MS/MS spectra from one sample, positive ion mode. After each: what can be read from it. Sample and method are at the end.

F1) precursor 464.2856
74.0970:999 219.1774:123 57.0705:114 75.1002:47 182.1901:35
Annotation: Unassigned. Observed at 158 s.

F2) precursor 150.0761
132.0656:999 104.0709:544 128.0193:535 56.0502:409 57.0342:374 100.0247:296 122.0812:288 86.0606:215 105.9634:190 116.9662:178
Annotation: C5H12NO4+; most likely C5H11NO4 as [M+H]+. No structure assigned. Observed at 157 s.
Assigned peaks: 132.0656: C5H10NO3+ (H2O lost) | 122.0812: C4H12NO3+ (CO lost) | 104.0709: C4H10NO2+ (CH2O2 lost) | 86.0606: C4H8NO+ (CH2O2 + H2O lost) | 57.0342: C3H5O+ (C2H7NO3 lost) | 56.0502: C3H6N+ (C2H6O4 lost)

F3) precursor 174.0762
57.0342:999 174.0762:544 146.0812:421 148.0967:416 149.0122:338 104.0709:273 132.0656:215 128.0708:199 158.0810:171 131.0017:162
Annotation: The ion is C7H12NO4+. Observed at 155 s.
Assigned peaks: 174.0762: precursor | 146.0812: C6H12NO3+ (CO lost) | 132.0656: C5H10NO3+ (C2H2O lost) | 128.0708: C6H10NO2+ (CH2O2 lost) | 104.0709: C4H10NO2+ (C3H2O2 lost) | 57.0342: C3H5O+ (C4H7NO3 lost)

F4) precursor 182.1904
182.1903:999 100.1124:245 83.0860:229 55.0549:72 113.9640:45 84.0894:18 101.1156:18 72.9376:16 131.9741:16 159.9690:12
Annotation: The ion is C12H24N+. Observed at 157 s.
Assigned peaks: 182.1903: precursor | 100.1124: C6H14N+ (C6H10 lost) | 83.0860: C6H11+ (C6H13N lost) | 55.0549: C4H7+ (C8H17N lost)

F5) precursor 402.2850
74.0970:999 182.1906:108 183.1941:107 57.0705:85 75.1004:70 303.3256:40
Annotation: No annotation. Observed at 158 s.

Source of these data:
Source given for the study: environmental samples
MS platform: Q Exactive HF
Preparation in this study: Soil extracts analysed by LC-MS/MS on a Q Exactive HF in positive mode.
Material: forest soil
Setting: forest
Method: positive mode LC-MS/MS, Q Exactive HF
Title: Tuebingen Forest Soil Meta-Metabolome
Keywords: Soil, Meta-Metabolome
